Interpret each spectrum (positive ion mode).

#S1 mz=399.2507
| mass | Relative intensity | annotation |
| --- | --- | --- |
| 83.086 | 244 | C6H11+ |
| 95.085 | 24 |  |
| 98.984 | 152 | H4O4P+ |
| 101.096 | 380 | C6H13O+ |
| 109.101 | 29 |  |
| 125.000 | 56 | C2H6O4P+ |
| 143.010 | 163 | C2H8O5P+ |
| 199.073 | 999 | C6H16O5P+ |
| 299.162 | 408 | C12H28O6P+ |
| 399.253 | 91 | precursor |
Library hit: Tri(butoxyethyl)phosphate; C18H39O7P; [M+H]+; C(C)CCOCCOP(=O)(OCCOCCCC)OCCOCCCC. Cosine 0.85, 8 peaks. tR 10.9 min.

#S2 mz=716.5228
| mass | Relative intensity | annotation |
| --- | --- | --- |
| 81.070 | 196 | C6H9+ |
| 83.086 | 126 | C6H11+ |
| 95.086 | 192 | C7H11+ |
| 97.101 | 126 | C7H13+ |
| 107.085 | 83 | C8H11+ |
| 109.101 | 107 | C8H13+ |
| 121.101 | 116 | C9H13+ |
| 135.117 | 73 | C10H15+ |
| 497.386 | 72 |  |
| 575.504 | 999 | C37H67O4+ |
Lipid: PE 34:2 (C39H74NO8P, [M+H]+). tR 11.0 min.

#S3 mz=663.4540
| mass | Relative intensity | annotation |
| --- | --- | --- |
| 327.078 | 253 |  |
| 383.141 | 394 | C22H24O4P+ |
| 439.204 | 575 | C26H32O4P+ |
| 495.266 | 999 | C30H40O4P+ |
| 522.458 | 27 |  |
| 551.329 | 529 | C34H48O4P+ |
| 607.391 | 308 | C38H56O4P+ (C4H8 lost) |
| 663.458 | 66 | precursor |
Level 2: Tris(2,4-di-tert-butylphenyl)phosphate | C42H63O4P | [M+H]+ | c1cc(C(C)(C)C)cc(C(C)(C)C)c1OP(=O)(Oc1ccc(C(C)(C)C)cc1C(C)(C)C)Oc1ccc(C(C)(C)C)cc1C(C)(C)C No standard was run, so an isomer is possible. Belongs to Organic phosphoric acids and derivatives. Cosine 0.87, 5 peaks. tR 11.0 min.

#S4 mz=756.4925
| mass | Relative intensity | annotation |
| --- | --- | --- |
| 81.070 | 83 | C6H9+ |
| 85.101 | 84 | C6H13+ |
| 95.086 | 162 | C7H11+ |
| 109.101 | 75 | C8H13+ |
| 184.073 | 49 |  |
| 211.206 | 125 | C14H27O+ |
| 229.217 | 51 | C14H29O2+ |
| 285.243 | 999 | C17H33O3+ |
| 495.441 | 379 | C31H59O4+ |
| 511.258 | 104 | C23H43O10S+ |
Lipid: SQDG 14:0_14:0 (C37H70O12S, [M+NH4]+). tR 11.0 min.

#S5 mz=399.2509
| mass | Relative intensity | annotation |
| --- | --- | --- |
| 83.086 | 254 | C6H11+ |
| 98.984 | 162 | H4O4P+ |
| 101.096 | 322 | C6H13O+ |
| 117.055 | 551 |  |
| 118.058 | 151 |  |
| 143.011 | 167 | C2H8O5P+ |
| 199.073 | 999 | C6H16O5P+ |
| 255.122 | 105 |  |
| 256.126 | 166 |  |
| 299.162 | 392 | C12H28O6P+ |
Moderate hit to Tri(butoxyethyl)phosphate, CCCCOCCOP(=O)(OCCOCCCC)OCCOCCCC; C18H39O7P as [M+H]+. The formula is firmer than the structure. Class: Organic phosphoric acids and derivatives. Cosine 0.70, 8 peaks. tR 11.0 min.

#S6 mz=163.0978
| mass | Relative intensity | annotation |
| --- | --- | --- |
| 81.045 | 326 | C4H5N2+ (C4H6N2 lost) |
| 82.053 | 262 |  |
| 95.060 | 99 | C5H7N2+ (C3H4N2 lost) |
| 97.076 | 129 | C5H9N2+ (C3H2N2 lost) |
| 121.076 | 36 |  |
| 122.071 | 999 | C6H8N3+ (C2H3N lost) |
| 123.079 | 255 | C6H9N3+• |
| 136.087 | 322 | C7H10N3+ (HCN lost) |
| 140.082 | 180 |  |
| 163.098 | 823 | precursor |
Composition C8H11N4+; not identified further. (p = 1.00). tR 11.0 min.

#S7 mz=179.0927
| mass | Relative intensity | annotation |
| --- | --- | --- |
| 95.060 | 198 | C5H7N2+ (C3H4N2O lost) |
| 96.056 | 57 | C4H6N3+ (C4H5NO lost) |
| 97.040 | 47 | C4H5N2O+ (C4H6N2 lost) |
| 110.071 | 47 | C5H8N3+ (C3H3NO lost) |
| 120.056 | 54 | C6H6N3+ (C2H5NO lost) |
| 137.082 | 999 | C6H9N4+ (C2H2O lost) |
| 138.066 | 68 | C6H8N3O+ (C2H3N lost) |
| 138.102 | 45 |  |
| 161.082 | 39 |  |
| 179.093 | 245 | precursor |
Composition C8H11N4O+; not identified further. (p = 1.00). tR 11.1 min.

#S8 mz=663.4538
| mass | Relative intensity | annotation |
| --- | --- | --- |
| 327.078 | 233 |  |
| 383.141 | 389 | C22H24O4P+ |
| 439.203 | 601 | C26H32O4P+ |
| 495.266 | 999 | C30H40O4P+ |
| 551.329 | 523 | C34H48O4P+ |
| 607.392 | 355 | C38H56O4P+ (C4H8 lost) |
| 663.459 | 88 | precursor |
Tris(2,4-di-tert-butylphenyl)phosphate, C42H63O4P, [M+H]+, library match (level 2). SMILES CC(C)(C)c1ccc(OP(=O)(Oc2ccc(C(C)(C)C)cc2C(C)(C)C)Oc2ccc(C(C)(C)C)cc2C(C)(C)C)c(C(C)(C)C)c1. Compound class: Organic acids and derivatives / Organic phosphoric acids and derivatives. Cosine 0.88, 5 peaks. tR 11.1 min.

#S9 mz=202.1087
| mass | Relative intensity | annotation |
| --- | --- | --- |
| 79.029 | 72 | C4H3N2+ |
| 93.045 | 80 | C5H5N2+ |
| 120.056 | 288 | C6H6N3+ (C4H6N2 lost) |
| 121.064 | 62 |  |
| 134.071 | 60 | C7H8N3+ (C3H4N2 lost) |
| 138.066 | 45 |  |
| 161.082 | 999 | C8H9N4+ (C2H3N lost) |
| 175.098 | 43 | C9H11N4+ (HCN lost) |
| 179.093 | 188 |  |
| 202.109 | 360 | precursor |
Composition C10H12N5+; not identified further. (p = 0.99). tR 11.1 min.

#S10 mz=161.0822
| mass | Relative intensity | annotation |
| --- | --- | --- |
| 79.029 | 106 | C4H3N2+ (C4H6N2 lost) |
| 93.045 | 153 | C5H5N2+ (C3H4N2 lost) |
| 107.060 | 26 |  |
| 120.056 | 999 | C6H6N3+ (C2H3N lost) |
| 121.064 | 552 | C6H7N3+• |
| 134.072 | 90 | C7H8N3+ (HCN lost) |
| 138.066 | 260 |  |
| 139.070 | 21 |  |
| 161.082 | 709 | precursor |
Composition C8H9N4+; not identified further. (p = 1.00). tR 11.1 min.

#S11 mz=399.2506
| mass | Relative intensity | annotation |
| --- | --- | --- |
| 83.086 | 288 | C6H11+ |
| 98.984 | 142 | H4O4P+ |
| 101.096 | 384 | C6H13O+ |
| 125.000 | 60 | C2H6O4P+ |
| 142.123 | 30 |  |
| 143.011 | 178 | C2H8O5P+ |
| 199.073 | 999 | C6H16O5P+ |
| 243.100 | 30 | C8H20O6P+ |
| 299.162 | 393 | C12H28O6P+ |
| 399.251 | 86 | precursor |
Putatively Tri(butoxyethyl)phosphate (C18H39O7P, [M+H]+): CCCCOCCOP(=O)(OCCOCCCC)OCCOCCCC No standard was run, so an isomer is possible. (Organic acids and derivatives > Organic phosphoric acids and derivatives). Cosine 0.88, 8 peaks. tR 11.1 min.

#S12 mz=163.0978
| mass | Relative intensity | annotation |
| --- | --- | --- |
| 81.045 | 302 | C4H5N2+ (C4H6N2 lost) |
| 82.053 | 262 |  |
| 95.060 | 109 | C5H7N2+ (C3H4N2 lost) |
| 97.076 | 134 | C5H9N2+ (C3H2N2 lost) |
| 121.076 | 41 | C7H9N2+ (CH2N2 lost) |
| 122.071 | 999 | C6H8N3+ (C2H3N lost) |
| 123.079 | 260 | C6H9N3+• |
| 136.087 | 366 | C7H10N3+ (HCN lost) |
| 140.082 | 172 |  |
| 163.098 | 817 | precursor |
Composition C8H11N4+; not identified further. (p = 1.00). tR 11.1 min.

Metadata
Source given for the study: environmental samples
Acquired on: Q Exactive
Sample: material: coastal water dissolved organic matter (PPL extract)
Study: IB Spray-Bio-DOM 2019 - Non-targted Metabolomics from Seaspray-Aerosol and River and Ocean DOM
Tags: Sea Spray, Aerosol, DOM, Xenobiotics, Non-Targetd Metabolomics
